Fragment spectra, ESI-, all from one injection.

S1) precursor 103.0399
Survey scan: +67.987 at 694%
50.9081 22
57.0345 28 C3H5O- (loss of CH2O2)
59.0136 100 C2H3O2- (loss of C2H4O)
73.0297 97 C3H5O2- (loss of CH2O)
103.0401 76 precursor
ID: Composition C4H7O3-; not identified further. It comes off at 9.7 min. Collision energy 40.

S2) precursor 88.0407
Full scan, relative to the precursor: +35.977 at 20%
59.0138 4 C2H3O2- (loss of CH3N)
68.0260 1
71.0143 1 C3H3O2- (loss of NH3)
84.9729 1
88.0408 100 precursor
ID: Likely formula C3H7NO2 ([M-H]-, ion C3H6NO2-). It comes off at 8.8 min. Collision energy 40.
Ranked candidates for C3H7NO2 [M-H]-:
- beta-Alanine, NCCC(=O)O 34%
- not listed 66%

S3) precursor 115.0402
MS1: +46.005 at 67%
59.0137 8 C2H3O2- (loss of C3H4O)
71.0504 100 C4H7O- (loss of CO2)
73.0407 5
74.0250 14
97.0294 15 C5H5O2- (loss of H2O)
98.0251 5
115.0403 64 precursor
ID: Composition C5H7O3-; not identified further. It comes off at 8.8 min. Collision energy 40.

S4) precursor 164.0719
72.0091 40 C2H2NO2- (loss of C7H8)
86.0168 19
147.0455 100 C9H7O2- (loss of NH3)
159.9639 20
164.0722 32 precursor
ID: Likely formula C9H11NO2 ([M-H]-, ion C9H10NO2-). It comes off at 9.5 min. Collision energy 40.
Ranked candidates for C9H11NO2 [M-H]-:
- Phenylalanine, NC(Cc1ccccc1)C(=O)O 41%
- not listed 59%

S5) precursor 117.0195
59.0138 100 C2H3O2- (loss of C2H2O2)
73.0297 19 C3H5O2- (loss of CO2)
80.0922 10
96.9368 10
110.9236 10
ID: Composition C4H5O4-; not identified further. It comes off at 9.7 min. Collision energy 40.

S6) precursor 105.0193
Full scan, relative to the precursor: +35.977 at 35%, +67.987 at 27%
50.0247 5
53.0655 5
59.0137 16 C2H3O2- (loss of CH2O2)
72.9934 45 C2HO3- (loss of CH4O)
75.0089 17 C2H3O3- (loss of CH2O)
91.8664 5
105.0194 100 precursor
ID: Composition C3H5O4-; not identified further. It comes off at 9.2 min. Collision energy 40.

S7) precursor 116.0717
59.0138 17 C2H3O2- (loss of C3H7N)
72.0453 1 C3H6NO- (loss of C2H4O)
73.0296 4 C3H5O2- (loss of C2H5N)
74.0249 2 C2H4NO2- (loss of C3H6)
83.9396 1
98.0246 1
116.0719 100 precursor
ID: Composition C5H10NO2-; not identified further. Class: Carboxylic acids and derivatives. It comes off at 9.4 min. Collision energy 40.

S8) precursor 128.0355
59.0137 6 C2H3O2- (loss of C3H3NO)
60.0170 3
70.9389 2
128.0355 100 precursor
ID: Composition C5H6NO3-; not identified further. It comes off at 9.5 min. Collision energy 40.

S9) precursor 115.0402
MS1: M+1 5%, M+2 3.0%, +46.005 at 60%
59.0136 6 C2H3O2- (loss of C3H4O)
69.0347 5 C4H5O- (loss of CH2O2)
71.0138 11 C3H3O2- (loss of C2H4O)
71.0504 100 C4H7O- (loss of CO2)
74.0248 11
97.0295 17 C5H5O2- (loss of H2O)
115.0402 62 precursor
ID: Composition C5H7O3-; not identified further. It comes off at 8.6 min. Collision energy 40.

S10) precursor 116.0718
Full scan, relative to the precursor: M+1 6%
52.0149 1
52.9440 1
59.0137 10 C2H3O2- (loss of C3H7N)
73.0297 4 C3H5O2- (loss of C2H5N)
103.9045 1
116.0719 100 precursor
ID: Composition C5H10NO2-; not identified further. It comes off at 9.2 min. Collision energy 40.

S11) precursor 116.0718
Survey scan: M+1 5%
63.0159 1
73.0297 2 C3H5O2- (loss of C2H5N)
74.0249 1 C2H4NO2- (loss of C3H6)
96.1140 1
116.0719 100 precursor
ID: Composition C5H10NO2-; not identified further. It comes off at 8.8 min. Collision energy 40.

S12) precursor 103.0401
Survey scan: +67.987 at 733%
57.0343 40 C3H5O- (loss of CH2O2)
59.0138 100 C2H3O2- (loss of C2H4O)
73.0296 60 C3H5O2- (loss of CH2O)
103.0400 65 precursor
ID: Composition C4H7O3-; not identified further. Class: Organooxygen compounds. It comes off at 9.4 min. Collision energy 40.

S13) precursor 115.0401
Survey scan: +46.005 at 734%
59.0137 9 C2H3O2- (loss of C3H4O)
71.0504 100 C4H7O- (loss of CO2)
72.9851 4
73.0408 7
74.0250 7
89.1039 5
97.0294 25 C5H5O2- (loss of H2O)
98.0245 10
115.0403 69 precursor
ID: Composition C5H7O3-; not identified further. It comes off at 9.0 min. Collision energy 40.

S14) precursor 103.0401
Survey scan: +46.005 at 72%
57.0345 32 C3H5O- (loss of CH2O2)
59.0138 100 C2H3O2- (loss of C2H4O)
73.0297 64 C3H5O2- (loss of CH2O)
85.0298 8 C4H5O2- (loss of H2O)
103.0402 73 precursor
ID: Composition C4H7O3-; not identified further. Class: Organooxygen compounds. It comes off at 8.8 min. Collision energy 40.

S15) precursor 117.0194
59.0138 23 C2H3O2- (loss of C2H2O2)
71.0505 5
73.0297 100 C3H5O2- (loss of CO2)
99.0088 10 C4H3O3- (loss of H2O)
117.0197 28 precursor
ID: Composition C4H5O4-; not identified further. It comes off at 8.9 min. Collision energy 40.

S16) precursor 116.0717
59.0137 19 C2H3O2- (loss of C3H7N)
70.9135 1
73.0298 3 C3H5O2- (loss of C2H5N)
90.0484 1
116.0719 100 precursor
ID: Composition C5H10NO2-; not identified further. It comes off at 9.6 min. Collision energy 40.

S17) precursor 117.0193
58.9797 8
59.0138 100 C2H3O2- (loss of C2H2O2)
73.0296 25 C3H5O2- (loss of CO2)
ID: Composition C4H5O4-; not identified further. It comes off at 9.3 min. Collision energy 40.

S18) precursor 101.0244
57.0344 39 C3H5O- (loss of CO2)
59.0138 100 C2H3O2- (loss of C2H2O)
73.0297 54 C3H5O2- (loss of CO)
85.0297 9
ID: Composition C4H5O3-; not identified further. It comes off at 8.6 min. Collision energy 40.

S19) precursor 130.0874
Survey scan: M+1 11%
62.9422 1
88.0407 3 C3H6NO2- (loss of C3H6)
120.0918 1
130.0876 100 precursor
ID: Composition C6H12NO2-; not identified further. It comes off at 9.6 min. Collision energy 40.

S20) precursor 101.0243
59.0137 65 C2H3O2- (loss of C2H2O)
59.9095 11
60.0171 23
73.0297 100 C3H5O2- (loss of CO)
77.9801 11
101.0244 52 precursor
ID: Composition C4H5O3-; not identified further. It comes off at 9.6 min. Collision energy 40.

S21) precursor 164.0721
72.0093 29 C2H2NO2- (loss of C7H8)
103.0554 5 C8H7- (loss of CH3NO2)
121.0289 7 C7H5O2- (loss of C2H5N)
147.0454 100 C9H7O2- (loss of NH3)
164.0721 41 precursor
ID: [M-H]- of C9H11NO2: Phenylalanine, NC(Cc1ccccc1)C(=O)O, or an isomer much like it. Class: Carboxylic acids and derivatives. It comes off at 8.9 min. Collision energy 40.
Ranked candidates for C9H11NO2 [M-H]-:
- Phenylalanine, NC(Cc1ccccc1)C(=O)O 48%
- not listed 52%

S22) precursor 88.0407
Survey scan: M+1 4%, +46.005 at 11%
55.0861 1
59.0137 7 C2H3O2- (loss of CH3N)
71.0139 2 C3H3O2- (loss of NH3)
74.8982 1
88.0407 100 precursor
ID: Likely formula C3H7NO2 ([M-H]-, ion C3H6NO2-). It comes off at 9.0 min. Collision energy 40.
Ranked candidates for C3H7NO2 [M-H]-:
- beta-Alanine, NCCC(=O)O 34%
- not listed 66%

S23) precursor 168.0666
71.0139 13
108.0455 11 C6H6NO- (loss of C2H4O2)
110.0610 7 C6H8NO- (loss of C2H2O2)
121.0532 5
122.0614 66 C7H8NO- (loss of CH2O2)
135.0327 5
138.0563 26 C7H8NO2- (loss of CH2O)
150.0562 100 C8H8NO2- (loss of H2O)
155.8589 5
166.0512 29
168.0668 21 precursor
ID: [M-H]-, C8H11NO3, Cc1ncc(CO)c(CO)c1O, pyridoxine [level 2]. Class: Organoheterocyclic compounds > Pyridines and derivatives. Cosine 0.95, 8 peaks. It comes off at 9.0 min. Collision energy 40.

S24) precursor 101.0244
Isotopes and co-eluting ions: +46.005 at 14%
55.0187 15 C3H3O- (loss of CH2O2)
57.0345 67 C3H5O- (loss of CO2)
59.0136 55 C2H3O2- (loss of C2H2O)
73.0262 13
73.0296 88 C3H5O2- (loss of CO)
101.0246 100 precursor
ID: Composition C4H5O3-; not identified further. It comes off at 8.7 min. Collision energy 40.

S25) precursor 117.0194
59.0137 19 C2H3O2- (loss of C2H2O2)
71.0507 5
73.0297 100 C3H5O2- (loss of CO2)
99.9254 5
117.0194 29 precursor
ID: Composition C4H5O4-; not identified further. It comes off at 8.7 min. Collision energy 40.

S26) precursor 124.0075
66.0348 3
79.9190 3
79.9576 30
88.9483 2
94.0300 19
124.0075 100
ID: [M-H]- of C2H7NO3S: Taurine, NCCS(=O)(=O)O, or an isomer much like it. It comes off at 9.3 min. Collision energy 40.
Ranked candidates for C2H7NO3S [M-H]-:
- Taurine, NCCS(=O)(=O)O 48%
- not listed 52%

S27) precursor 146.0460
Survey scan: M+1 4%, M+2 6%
70.0302 35 C3H4NO- (loss of C2H4O3)
74.0250 64 C2H4NO2- (loss of C3H4O2)
75.0088 41 C2H3O3- (loss of C3H5NO)
87.0090 39 C3H3O3- (loss of C2H5NO)
89.0248 100 C3H5O3- (loss of C2H3NO)
120.0665 60
ID: Composition C5H8NO4-; not identified further. It comes off at 8.8 min. Collision energy 40.

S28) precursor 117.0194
59.0138 27 C2H3O2- (loss of C2H2O2)
71.0501 7
73.0297 100 C3H5O2- (loss of CO2)
99.0087 13 C4H3O3- (loss of H2O)
117.0196 33 precursor
ID: Composition C4H5O4-; not identified further. It comes off at 9.1 min. Collision energy 40.

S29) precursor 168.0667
108.0456 11 C6H6NO- (loss of C2H4O2)
121.0535 6
122.0613 60 C7H8NO- (loss of CH2O2)
138.0563 25 C7H8NO2- (loss of CH2O)
150.0563 100 C8H8NO2- (loss of H2O)
166.0511 30
168.0669 16 precursor
ID: Level 2: pyridoxine | C8H11NO3 | [M-H]- | c1(CO)cnc(C)c(O)c1CO. Compound class: Organoheterocyclic compounds / Pyridines and derivatives. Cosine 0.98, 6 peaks. It comes off at 8.8 min. Collision energy 40.

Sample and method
Source: Mus musculus
MS platform: Thermo Q Exactive Plus Orbitrap
This injection: treatment: untreated; material: bone marrow-derived macrophages; genotype: ApoE knockout; chromatography: HILIC; XBridge Amide (100 x 4.6mm, 3.5um)
Data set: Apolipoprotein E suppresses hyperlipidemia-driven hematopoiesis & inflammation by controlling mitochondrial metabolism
